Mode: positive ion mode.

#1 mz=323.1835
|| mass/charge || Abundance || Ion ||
|| 81.070 || 6 || C6H9+ ||
|| 95.086 || 6 || C7H11+ ||
|| 323.183 || 999 || C16H28NaO5+ (precursor) ||
Identity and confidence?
Ion C16H28NaO5+, likely [M+Na]+ of C16H28O5; structure open. This ion alone may not settle the call.

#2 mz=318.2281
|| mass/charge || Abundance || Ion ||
|| 67.055 || 139 || C5H7+ ||
|| 81.070 || 367 || C6H9+ ||
|| 95.086 || 370 || C7H11+ ||
|| 109.101 || 293 || C8H13+ ||
|| 119.086 || 85 || C9H11+ ||
|| 121.102 || 155 || C9H13+ ||
|| 123.117 || 129 || C9H15+ ||
|| 133.102 || 72 || C10H13+ ||
|| 135.117 || 199 || C10H15+ ||
|| 137.097 || 120 || C9H13O+ ||
|| 139.076 || 101 || C8H11O2+ ||
|| 145.102 || 78 || C11H13+ ||
|| 155.107 || 62 || C9H15O2+ ||
|| 201.164 || 608 || C15H21+ ||
|| 202.168 || 108 ||  ||
|| 219.175 || 548 || C15H23O+ ||
|| 220.178 || 99 ||  ||
|| 237.185 || 999 || C15H25O2+ ||
|| 238.189 || 183 ||  ||
|| 247.170 || 96 || C16H23O2+ ||
|| 265.180 || 261 || C16H25O3+ ||
|| 283.191 || 152 || C16H27O4+ ||
Which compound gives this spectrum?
Ion C16H32NO5+, likely [M+NH4]+ of C16H28O5; structure open.

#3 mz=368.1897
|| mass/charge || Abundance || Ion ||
|| 67.055 || 154 || C5H7+ ||
|| 79.055 || 158 || C6H7+ ||
|| 81.070 || 166 || C6H9+ ||
|| 86.006 || 104 || C3H4NS+ ||
|| 91.054 || 113 || C7H7+ ||
|| 93.070 || 205 || C7H9+ ||
|| 95.086 || 210 || C7H11+ ||
|| 105.070 || 129 || C8H9+ ||
|| 107.086 || 148 || C8H11+ ||
|| 116.071 || 350 || C5H10NO2+ ||
|| 119.086 || 138 || C9H11+ ||
|| 121.102 || 105 || C9H13+ ||
|| 131.086 || 108 || C10H11+ ||
|| 132.012 || 932 || C4H6NO2S+ ||
|| 133.102 || 94 || C10H13+ ||
|| 145.102 || 115 || C11H13+ ||
|| 187.149 || 103 || C14H19+ ||
|| 192.033 || 93 || C6H10NO4S+ ||
|| 262.163 || 103 || C16H24NS+ ||
|| 308.168 || 523 || C17H26NO2S+ ||
|| 322.184 || 372 || C18H28NO2S+ ||
|| 368.190 || 999 || C19H30NO4S+ (precursor) ||
What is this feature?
Ion C19H30NO4S+, likely [M+H]+ of C19H29NO4S; structure open.

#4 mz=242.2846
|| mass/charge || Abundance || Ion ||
|| 62.982 || 16 ||  ||
|| 131.975 || 6 ||  ||
|| 142.159 || 94 || C9H20N+ ||
|| 159.969 || 30 ||  ||
|| 184.207 || 13 || C12H26N+ ||
|| 186.222 || 50 || C12H28N+ ||
|| 242.285 || 999 || C16H36N+ (precursor) ||
Annotation?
[M]+ of C16H36N: Tetrabutylammonium, CCCC[N+](CCCC)(CCCC)CCCC. Likely class: Organonitrogen compounds.
Candidates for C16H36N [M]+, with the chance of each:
  Tetrabutylammonium, CCCC[N+](CCCC)(CCCC)CCCC 91%
  none of these 9%

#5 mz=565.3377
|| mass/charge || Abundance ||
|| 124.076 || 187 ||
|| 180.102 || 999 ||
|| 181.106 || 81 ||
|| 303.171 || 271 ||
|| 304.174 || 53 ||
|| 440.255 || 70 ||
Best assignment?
No annotation.

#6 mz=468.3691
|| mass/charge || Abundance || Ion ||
|| 81.070 || 331 || C6H9+ ||
|| 95.086 || 250 || C7H11+ ||
|| 109.102 || 571 || C8H13+ ||
|| 121.102 || 181 || C9H13+ ||
|| 143.086 || 150 || C11H11+ ||
|| 145.102 || 424 || C11H13+ ||
|| 159.117 || 160 || C12H15+ ||
|| 169.102 || 204 || C13H13+ ||
|| 171.117 || 284 || C13H15+ ||
|| 197.133 || 153 || C15H17+ ||
|| 251.180 || 315 || C19H23+ ||
|| 253.196 || 250 || C19H25+ ||
|| 279.211 || 189 ||  ||
|| 297.222 || 362 ||  ||
|| 361.290 || 234 ||  ||
|| 379.300 || 999 || C27H39O+ ||
|| 380.304 || 334 ||  ||
|| 397.311 || 856 || C27H41O2+ ||
|| 398.314 || 291 ||  ||
|| 415.321 || 543 || C27H43O3+ ||
|| 416.325 || 175 ||  ||
|| 433.332 || 186 || C27H45O4+ ||
Identity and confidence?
Ion C27H50NO5+, likely [M+NH4]+ of C27H46O5; structure open. Likely class: Steroids and steroid derivatives.

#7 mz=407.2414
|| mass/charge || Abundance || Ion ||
|| 72.081 || 20 ||  ||
|| 81.070 || 33 || C6H9+ ||
|| 93.070 || 21 || C7H9+ ||
|| 95.086 || 30 || C7H11+ ||
|| 107.086 || 24 || C8H11+ ||
|| 121.102 || 17 || C9H13+ ||
|| 195.139 || 20 || C12H19O2+ ||
|| 202.085 || 24 ||  ||
|| 279.157 || 230 || C14H24NaO4+ ||
|| 280.161 || 26 ||  ||
|| 281.137 || 263 || C13H22NaO5+ ||
|| 282.140 || 29 ||  ||
|| 335.237 || 18 ||  ||
|| 347.220 || 153 || C19H32NaO4+ ||
|| 348.223 || 23 ||  ||
|| 349.235 || 77 || C19H34NaO4+ ||
|| 353.248 || 100 ||  ||
|| 354.252 || 23 ||  ||
|| 355.264 || 21 ||  ||
|| 371.259 || 72 ||  ||
|| 389.269 || 50 ||  ||
|| 407.241 || 999 || C21H36NaO6+ (precursor) ||
Best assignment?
Ion C21H36NaO6+, likely [M+Na]+ of C21H36O6; structure open.

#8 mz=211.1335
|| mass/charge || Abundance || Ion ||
|| 55.055 || 414 || C4H7+ ||
|| 67.055 || 468 || C5H7+ ||
|| 69.070 || 320 || C5H9+ ||
|| 81.034 || 595 || C5H5O+ ||
|| 81.070 || 816 || C6H9+ ||
|| 83.049 || 298 || C5H7O+ ||
|| 83.086 || 999 || C6H11+ ||
|| 88.076 || 279 ||  ||
|| 91.054 || 351 || C7H7+ ||
|| 93.070 || 388 || C7H9+ ||
|| 95.049 || 295 || C6H7O+ ||
|| 95.086 || 896 || C7H11+ ||
|| 97.101 || 267 || C7H13+ ||
|| 105.070 || 317 || C8H9+ ||
|| 107.086 || 284 || C8H11+ ||
|| 109.102 || 439 || C8H13+ ||
|| 119.086 || 465 || C9H11+ ||
|| 126.092 || 309 ||  ||
|| 133.102 || 453 || C10H13+ ||
|| 147.118 || 279 || C11H15+ ||
|| 175.149 || 488 ||  ||
|| 193.123 || 470 || C12H17O2+ ||
Identity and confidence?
Ion formula C12H19O3+; adduct and structure open.

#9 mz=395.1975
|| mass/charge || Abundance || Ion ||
|| 107.049 || 404 || C7H7O+ ||
|| 152.071 || 47 || C8H10NO2+ ||
|| 229.134 || 250 || C14H17N2O+ ||
|| 230.137 || 40 ||  ||
|| 271.145 || 53 || C16H19N2O2+ ||
|| 289.155 || 999 || C16H21N2O3+ ||
|| 290.159 || 200 ||  ||
|| 395.198 || 68 || C23H27N2O4+ (precursor) ||
Best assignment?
Ion C23H27N2O4+, likely [M+H]+ of C23H26N2O4; structure open.

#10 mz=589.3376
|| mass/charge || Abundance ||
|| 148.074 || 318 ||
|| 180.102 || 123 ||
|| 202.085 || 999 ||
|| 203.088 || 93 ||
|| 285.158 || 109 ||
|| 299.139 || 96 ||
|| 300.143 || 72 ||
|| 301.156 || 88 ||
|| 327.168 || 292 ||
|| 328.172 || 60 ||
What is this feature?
Unknown.

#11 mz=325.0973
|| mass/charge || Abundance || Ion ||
|| 108.045 || 76 || C6H6NO+ ||
|| 156.012 || 581 || C6H6NO2S+ ||
|| 168.077 || 280 || C7H10N3O2+ ||
|| 169.085 || 263 || C7H11N3O2+• ||
|| 170.093 || 982 || C7H12N3O2+ ||
|| 325.097 || 999 || C13H17N4O4S+ (precursor) ||
What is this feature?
Ion C13H17N4O4S+, likely [M+H]+ of C13H16N4O4S; structure open. Likely class: Benzene and substituted derivatives.
Candidates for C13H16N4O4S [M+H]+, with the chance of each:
  COc1cc(N(C)S(=O)(=O)c2ccc(N)cc2)nc(OC)n1 24%
  COc1cc(OC)nc(N(C)S(=O)(=O)c2ccc(N)cc2)n1 6%
  none of these 70%

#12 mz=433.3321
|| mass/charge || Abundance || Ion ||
|| 69.070 || 254 || C5H9+ ||
|| 81.070 || 607 || C6H9+ ||
|| 95.086 || 581 || C7H11+ ||
|| 107.049 || 762 || C7H7O+ ||
|| 107.086 || 382 || C8H11+ ||
|| 109.101 || 999 || C8H13+ ||
|| 119.086 || 265 || C9H11+ ||
|| 121.102 || 338 || C9H13+ ||
|| 133.102 || 275 || C10H13+ ||
|| 145.102 || 285 || C11H13+ ||
|| 147.117 || 282 || C11H15+ ||
|| 159.117 || 275 || C12H15+ ||
|| 161.133 || 255 || C12H17+ ||
|| 213.164 || 294 || C16H21+ ||
|| 297.222 || 283 ||  ||
|| 309.124 || 423 ||  ||
|| 323.237 || 411 ||  ||
|| 341.248 || 403 ||  ||
|| 361.289 || 254 || C27H37+ ||
|| 377.269 || 297 || C23H37O4+ ||
|| 379.300 || 451 || C27H39O+ ||
|| 415.321 || 369 || C27H43O3+ ||
What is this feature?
Ion formula C27H45O4+; adduct and structure open. Likely class: Steroids and steroid derivatives. Co-elutes with scan 6, which gives this ion as a fragment: possibly formed in the source.

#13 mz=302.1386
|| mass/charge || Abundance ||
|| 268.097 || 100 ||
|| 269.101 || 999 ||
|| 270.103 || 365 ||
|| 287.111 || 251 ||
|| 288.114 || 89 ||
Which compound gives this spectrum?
Unassigned.

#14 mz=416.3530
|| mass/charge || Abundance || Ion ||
|| 70.066 || 23 || C4H8N+ ||
|| 81.070 || 13 ||  ||
|| 95.086 || 14 ||  ||
|| 107.086 || 15 || C8H11+ ||
|| 114.092 || 18 || C6H12NO+ ||
|| 121.102 || 13 ||  ||
|| 124.113 || 16 || C8H14N+ ||
|| 126.128 || 30 || C8H16N+ ||
|| 133.102 || 13 ||  ||
|| 135.117 || 13 || C10H15+ ||
|| 147.117 || 23 || C11H15+ ||
|| 159.117 || 16 || C12H15+ ||
|| 161.133 || 91 || C12H17+ ||
|| 255.211 || 69 || C19H27+ ||
|| 256.215 || 15 ||  ||
|| 273.222 || 74 || C19H29O+ ||
|| 274.225 || 17 ||  ||
|| 294.137 || 25 ||  ||
|| 377.136 || 15 ||  ||
|| 398.342 || 78 || C27H44NO+ ||
|| 399.346 || 23 ||  ||
|| 416.353 || 999 || C27H46NO2+ (precursor) ||
Identity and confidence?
Level 3: C27H45NO2 | [M+H]+ | Tomatidine or isomer | C12CC3OC4(CCC(C)CN4)C(C)C3C1(C)CCC1C2CCC2CC(O)CCC21C. Belongs to Lipids and lipid-like molecules > Steroids and steroid derivatives.

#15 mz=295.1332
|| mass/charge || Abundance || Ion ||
|| 90.977 || 43 ||  ||
|| 107.049 || 268 || C7H7O+ ||
|| 121.065 || 999 || C8H9O+ ||
|| 122.068 || 95 ||  ||
|| 147.081 || 436 || C10H11O+ ||
|| 148.084 || 51 ||  ||
|| 149.060 || 553 || C9H9O2+ ||
|| 150.063 || 59 ||  ||
|| 295.133 || 154 || C19H19O3+ (precursor) ||
What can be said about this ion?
Ion formula C19H19O3+; adduct and structure open.

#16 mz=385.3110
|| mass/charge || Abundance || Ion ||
|| 81.034 || 600 || C5H5O+ ||
|| 81.070 || 835 || C6H9+ ||
|| 83.086 || 345 || C6H11+ ||
|| 93.070 || 446 || C7H9+ ||
|| 95.049 || 343 || C6H7O+ ||
|| 95.086 || 786 || C7H11+ ||
|| 107.050 || 341 || C7H7O+ ||
|| 107.086 || 611 || C8H11+ ||
|| 109.101 || 407 || C8H13+ ||
|| 119.086 || 340 || C9H11+ ||
|| 121.102 || 470 || C9H13+ ||
|| 129.091 || 346 || C7H13O2+ ||
|| 133.102 || 617 || C10H13+ ||
|| 135.117 || 447 || C10H15+ ||
|| 145.102 || 418 || C11H13+ ||
|| 147.117 || 487 || C11H15+ ||
|| 159.117 || 480 || C12H15+ ||
|| 191.107 || 430 || C12H15O2+ ||
|| 201.128 || 500 || C14H17O+ ||
|| 215.032 || 355 ||  ||
|| 315.232 || 409 || C21H31O2+ ||
|| 385.311 || 999 || C26H41O2+ (precursor) ||
Which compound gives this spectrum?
Ion formula C26H41O2+; adduct and structure open. Likely class: Steroids and steroid derivatives.

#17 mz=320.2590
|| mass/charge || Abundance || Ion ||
|| 55.055 || 84 || C4H7+ ||
|| 81.070 || 17 || C6H9+ ||
|| 83.049 || 17 || C5H7O+ ||
|| 95.086 || 17 || C7H11+ ||
|| 101.060 || 109 || C5H9O2+ ||
|| 220.206 || 394 || C15H26N+ ||
|| 221.210 || 66 ||  ||
|| 320.259 || 999 || C20H34NO2+ (precursor) ||
Identity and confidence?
Ion formula C20H34NO2+; adduct and structure open.

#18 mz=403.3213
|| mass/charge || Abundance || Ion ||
|| 62.982 || 567 ||  ||
|| 67.055 || 308 || C5H7+ ||
|| 81.070 || 495 || C6H9+ ||
|| 83.086 || 269 || C6H11+ ||
|| 93.070 || 367 || C7H9+ ||
|| 95.086 || 780 || C7H11+ ||
|| 107.086 || 403 || C8H11+ ||
|| 109.101 || 397 || C8H13+ ||
|| 113.096 || 302 || C7H13O+ ||
|| 119.086 || 335 || C9H11+ ||
|| 121.102 || 471 || C9H13+ ||
|| 129.091 || 300 || C7H13O2+ ||
|| 133.102 || 366 || C10H13+ ||
|| 135.117 || 320 || C10H15+ ||
|| 145.102 || 492 || C11H13+ ||
|| 147.117 || 390 || C11H15+ ||
|| 159.117 || 329 || C12H15+ ||
|| 253.196 || 323 ||  ||
|| 277.217 || 793 || C18H29O2+ ||
|| 323.196 || 403 ||  ||
|| 385.311 || 999 || C26H41O2+ ||
|| 386.314 || 293 ||  ||
Annotation?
Ion formula C26H43O3+; adduct and structure open. Likely class: Steroids and steroid derivatives.

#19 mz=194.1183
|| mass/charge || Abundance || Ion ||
|| 67.055 || 63 || C5H7+ ||
|| 80.050 || 90 || C5H6N+ ||
|| 81.070 || 65 || C6H9+ ||
|| 82.065 || 180 || C5H8N+ ||
|| 93.070 || 48 || C7H9+ ||
|| 94.065 || 315 || C6H8N+ ||
|| 95.086 || 40 || C7H11+ ||
|| 107.086 || 45 || C8H11+ ||
|| 110.060 || 124 || C6H8NO+ ||
|| 113.964 || 62 ||  ||
|| 135.045 || 104 || C8H7O2+ ||
|| 135.117 || 48 || C10H15+ ||
|| 138.056 || 999 || C7H8NO2+ ||
|| 139.059 || 86 ||  ||
|| 148.113 || 501 || C10H14N+ ||
|| 149.116 || 50 ||  ||
|| 194.118 || 674 || C11H16NO2+ (precursor) ||
Annotation?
Ion formula C11H16NO2+; adduct and structure open. May be an in-source fragment.

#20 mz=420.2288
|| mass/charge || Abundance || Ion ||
|| 130.066 || 364 || C9H8N+ ||
|| 166.087 || 617 || C9H12NO2+ ||
|| 167.090 || 63 ||  ||
|| 180.102 || 214 || C10H14NO2+ ||
|| 291.171 || 119 || C16H23N2O3+ ||
|| 295.145 || 999 || C18H19N2O2+ ||
|| 296.148 || 217 ||  ||
|| 303.171 || 63 || C17H23N2O3+ ||
What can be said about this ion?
Best ion formula, uncertain: C25H30N3O3+.
